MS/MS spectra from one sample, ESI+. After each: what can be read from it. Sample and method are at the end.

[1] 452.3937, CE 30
peakList = [(89.0600, 100), (133.0857, 96), (155.0702, 10, "C8H11O3+"), (163.1326, 13, "C8H19O3+"), (177.1119, 10), (198.1096, 7), (210.7787, 21), (210.7922, 66), (239.1484, 26, "C10H23O6+")]
Interpretation: C24H54NO6+; most likely C24H50O6 as [M+NH4]+. No structure assigned. Class: Organooxygen compounds. Observed at 13.7 min.
Ranked candidates for C24H50O6 [M+NH4]+: 30% CCCCCCCCCCCCCCOCCOCCOCCOCCOCCO; 6% CCCCCCCCCCCCC(C)OCCOCCOCCOCCOCCO (in silico); 3% CCCCCCCCCCCC(CC)OCCOCCOCCOCCOCCO (in silico); 61% something else

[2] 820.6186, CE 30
peakList = [(86.0968, 5, "C5H12N+"), (89.0601, 6), (104.1072, 2), (124.9997, 2), (184.0728, 100, "C5H15NO4P+"), (703.7727, 3)]
Interpretation: Lipid: PC O-40:6 (C48H86NO7P, [M+H]+). Observed at 13.7 min.

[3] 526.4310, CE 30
peakList = [(52.0389, 4), (56.9104, 4), (89.0600, 100), (95.9207, 4), (133.0857, 73), (177.1119, 14), (177.9666, 5), (242.8986, 5), (247.0985, 5), (325.7920, 4), (393.7754, 5), (411.3849, 5, "C26H51O3+"), (419.3068, 5), (446.6796, 4), (487.3550, 5), (498.7241, 5)]
Interpretation: C27H60NO8+; most likely C27H56O8 as [M+NH4]+. No structure assigned. Class: Organooxygen compounds. Observed at 13.8 min.
Ranked candidates for C27H56O8 [M+NH4]+: 19% CCCCCCCCCCCCCOCCOCCOCCOCCOCCOCCOCCO; 10% CCCCCCCCCCCC(C)OCCOCCOCCOCCOCCOCCOCCO (in silico); 71% something else

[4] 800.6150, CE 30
peakList = [(58.0656, 7, "C3H8N+"), (59.0609, 9), (60.0813, 4), (86.0967, 6, "C5H12N+"), (116.1070, 12, "C6H14NO+"), (184.0729, 100, "C5H15NO4P+"), (211.1600, 15)]
Interpretation: Ion formula C45H87NO8P+; adduct and structure open. Class: Glycerophospholipids. Observed at 13.8 min.

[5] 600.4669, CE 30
peakList = [(89.0601, 100, "C4H9O2+"), (120.1070, 9), (133.0857, 79, "C6H13O3+"), (142.1428, 8), (177.1119, 13, "C8H17O4+"), (184.1951, 8), (220.9014, 9), (226.9052, 9), (437.9703, 8), (456.0516, 9)]
Interpretation: [M+NH4]+ of C30H62O10: Polidocanol, CCCCCCCCCCCCOCCOCCOCCOCCOCCOCCOCCOCCOCCO, or an isomer much like it. Class: Organooxygen compounds. Observed at 13.8 min.
Ranked candidates for C30H62O10 [M+NH4]+: 42% Polidocanol, CCCCCCCCCCCCOCCOCCOCCOCCOCCOCCOCCOCCOCCO; 58% something else

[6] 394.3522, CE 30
peakList = [(68.9116, 10), (89.0600, 100), (107.0706, 15, "C4H11O3+"), (133.0856, 56), (177.1889, 10), (195.1222, 53, "C8H19O5+"), (379.0291, 10)]
Interpretation: C21H48NO5+; most likely C21H44O5 as [M+NH4]+. No structure assigned. Class: Organooxygen compounds. Observed at 13.8 min.
Ranked candidates for C21H44O5 [M+NH4]+: 9% 2-[2-[2-(2-tridecoxyethoxy)ethoxy]ethoxy]ethanol, CCCCCCCCCCCCCOCCOCCOCCOCCO; 6% 2-[2-[2-(2-tridecan-7-yloxyethoxy)ethoxy]ethoxy]ethanol, CCCCCCC(CCCCCC)OCCOCCOCCOCCO; 4% CCCCCCCCCCCC(C)OCCOCCOCCOCCO (in silico); 81% something else

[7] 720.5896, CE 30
peakList = [(86.0967, 3), (184.0730, 100, "C5H15NO4P+"), (575.5783, 2)]
Interpretation: Level 3: PC O-32:0 | C40H82NO7P | [M+H]+. Observed at 13.8 min.

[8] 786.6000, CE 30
peakList = [(86.0968, 6, "C5H12N+"), (184.0730, 100, "C5H15NO4P+")]
Interpretation: Ion formula C44H85NO8P+; adduct and structure open. Class: Glycerophospholipids. Observed at 13.8 min.

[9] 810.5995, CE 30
peakList = [(86.0968, 7, "C5H12N+"), (97.0763, 2), (184.0730, 100, "C5H15NO4P+")]
Interpretation: [M+H]+ of PC 38:4, C46H84NO8P (rule-based lipid annotation). Observed at 13.9 min.

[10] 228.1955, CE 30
peakList = [(54.0056, 11), (55.0549, 11, "C4H7+"), (67.0548, 29, "C5H7+"), (69.0704, 25, "C5H9+"), (71.0498, 15, "C4H7O+"), (81.0703, 36, "C6H9+"), (83.0860, 66, "C6H11+"), (84.9602, 27), (95.0858, 100, "C7H11+"), (97.0653, 16, "C6H9O+"), (97.1016, 33, "C7H13+"), (97.1053, 15), (105.0701, 13, "C8H9+"), (107.9215, 12), (109.1012, 76, "C8H13+"), (111.0805, 19, "C7H11O+"), (119.0857, 23, "C9H11+"), (123.0802, 10, "C8H11O+"), (123.1171, 15, "C9H15+"), (133.1011, 22, "C10H13+ loss of C3H13NO2"), (137.0960, 15), (146.0380, 74), (147.1166, 26, "C11H15+ loss of C2H11NO2"), (151.1483, 20, "C11H19+ loss of C2H7NO2"), (175.1479, 80, "C13H19+ loss of 2 H2O + NH3"), (193.1585, 18, "C13H21O+ loss of H2O + NH3"), (210.1848, 15, "C13H24NO+ loss of H2O")]
Interpretation: Ion formula C13H26NO2+; adduct and structure open. Class: Fatty Acyls. Observed at 13.9 min.

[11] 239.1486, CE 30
peakList = [(59.0497, 32, "C3H7O+"), (85.0812, 6), (89.0600, 100, "C4H9O2+"), (105.0337, 29, "C7H5O+"), (133.0858, 31, "C6H13O3+"), (152.8239, 6), (163.0749, 35), (213.7548, 24), (213.7883, 7)]
Interpretation: Ion formula C10H23O6+; adduct and structure open. Possibly formed in the source. Observed at 13.9 min.

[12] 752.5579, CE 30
peakList = [(67.0547, 59, "C5H7+"), (81.0704, 79, "C6H9+"), (91.0545, 55, "C7H7+"), (95.0858, 62, "C7H11+"), (105.0700, 67, "C8H9+"), (119.0854, 79, "C9H11+"), (121.1012, 63, "C9H13+"), (129.0545, 44, "C6H9O3+"), (145.1005, 39, "C11H13+"), (147.1166, 44, "C11H15+"), (184.0730, 100, "C5H15NO4P+"), (254.2753, 46), (264.9523, 41), (294.3151, 61, "C20H40N+"), (361.2723, 45), (392.2893, 55), (600.6442, 46), (692.4447, 41)]
Interpretation: Ion formula C43H79NO7P+; adduct and structure open. Class: Glycerophospholipids. Observed at 13.9 min.

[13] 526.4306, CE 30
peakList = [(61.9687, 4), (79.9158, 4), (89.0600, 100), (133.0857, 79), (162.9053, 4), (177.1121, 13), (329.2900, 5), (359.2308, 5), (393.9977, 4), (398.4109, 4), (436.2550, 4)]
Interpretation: C27H60NO8+; most likely C27H56O8 as [M+NH4]+. No structure assigned. Class: Organooxygen compounds. Observed at 13.9 min.
Ranked candidates for C27H56O8 [M+NH4]+: 19% CCCCCCCCCCCCCOCCOCCOCCOCCOCCOCCOCCO; 10% CCCCCCCCCCCC(C)OCCOCCOCCOCCOCCOCCOCCO (in silico); 71% something else

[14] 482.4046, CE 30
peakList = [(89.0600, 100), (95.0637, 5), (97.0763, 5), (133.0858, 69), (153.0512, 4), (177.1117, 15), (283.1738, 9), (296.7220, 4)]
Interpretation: C25H56NO7+; most likely C25H52O7 as [M+NH4]+. No structure assigned. Class: Organooxygen compounds. Observed at 13.9 min.
Ranked candidates for C25H52O7 [M+NH4]+: 28% CCCCCCCCCCCCCOCCOCCOCCOCCOCCOCCO; 6% CCCCCCCCCCCC(C)OCCOCCOCCOCCOCCOCCO (in silico); 66% something else

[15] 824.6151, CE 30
peakList = [(86.0967, 5, "C5H12N+"), (124.9997, 2), (184.0729, 100, "C5H15NO4P+")]
Interpretation: Ion formula C47H87NO8P+; adduct and structure open. Class: Glycerophospholipids. Observed at 13.9 min.

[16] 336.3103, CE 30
peakList = [(57.0705, 26, "C4H9+"), (63.8899, 26), (71.0861, 26, "C5H11+"), (86.1107, 26), (89.0599, 100), (105.8835, 28), (133.0856, 41), (151.0963, 76, "C6H15O4+")]
Interpretation: [M+NH4]+ of C18H38O4: Triethylene Glycol Monododecyl Ether, CCCCCCCCCCCCOCCOCCOCCO, or an isomer much like it. Class: Organooxygen compounds. Observed at 13.9 min.
Ranked candidates for C18H38O4 [M+NH4]+: 37% Triethylene Glycol Monododecyl Ether, CCCCCCCCCCCCOCCOCCOCCO; 3% 2-[2-[2-(10-methylundecoxy)ethoxy]ethoxy]ethanol, CC(C)CCCCCCCCCOCCOCCOCCO; 60% something else

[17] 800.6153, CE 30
peakList = [(58.0658, 3), (86.0967, 5, "C5H12N+"), (116.1069, 7, "C6H14NO+"), (184.0729, 100, "C5H15NO4P+"), (210.0776, 15)]
Interpretation: Ion formula C45H87NO8P+; adduct and structure open. Class: Glycerophospholipids. Observed at 14.0 min.

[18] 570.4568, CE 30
peakList = [(58.9967, 4), (69.0454, 4), (87.0443, 5, "C4H7O2+"), (89.0600, 100, "C4H9O2+"), (101.0786, 4), (107.9492, 4), (110.9520, 3), (133.0857, 63, "C6H13O3+"), (149.0551, 3), (161.8825, 4), (177.1121, 10, "C8H17O4+"), (229.0023, 4), (347.7915, 4), (415.9559, 4)]
Interpretation: C29H64NO9+; most likely C29H60O9 as [M+NH4]+. No structure assigned. Class: Organooxygen compounds. Observed at 14.0 min.
Ranked candidates for C29H60O9 [M+NH4]+: 26% CCCCCCCCCCCC(C)OCCOCCOCCOCCOCCOCCOCCOCCO; 14% CCCCCCCCCCCCCOCCOCCOCCOCCOCCOCCOCCOCCO; 4% CCCCCCCCCCC(CC)OCCOCCOCCOCCOCCOCCOCCOCCO (in silico); 3% CCCCCCC(CCCCCC)OCCOCCOCCOCCOCCOCCOCCOCCO (in silico); 53% something else

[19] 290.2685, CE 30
peakList = [(62.0182, 6), (74.0605, 8, "C3H8NO+"), (88.9418, 6), (112.0300, 5), (161.8669, 5), (242.2474, 23, "C15H32NO+ loss of CH4O2"), (290.2680, 100, "C16H36NO3+ (precursor)")]
Interpretation: Ion formula C16H36NO3+; adduct and structure open. Observed at 14.0 min.

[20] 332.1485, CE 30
peakList = [(70.9019, 5), (149.0594, 100, "C9H9O2+"), (325.9191, 6)]
Interpretation: Ion formula C18H22NO5+; adduct and structure open. Observed at 14.0 min.

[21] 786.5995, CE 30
peakList = [(86.0968, 6, "C5H12N+"), (184.0729, 100, "C5H15NO4P+")]
Interpretation: Ion formula C44H85NO8P+; adduct and structure open. Class: Glycerophospholipids. Observed at 14.0 min.

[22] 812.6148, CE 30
peakList = [(86.0968, 6, "C5H12N+"), (184.0729, 100, "C5H15NO4P+")]
Interpretation: [M+H]+ of PC 38:3, C46H86NO8P. Observed at 14.0 min.

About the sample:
Mass spectrometer: Thermo Q Exactive HF-X Orbitrap
Run details: run type: pooled QC; method: reversed phase C30, polarity switching; sample source: Plasma VLDL Fraction; chromatography: Reversed phase; Thermo Accucore C30 (150 x 2.1 mm, 2.6 µm); sec fraction: QC Pool; material: Blood (plasma)
Dataset: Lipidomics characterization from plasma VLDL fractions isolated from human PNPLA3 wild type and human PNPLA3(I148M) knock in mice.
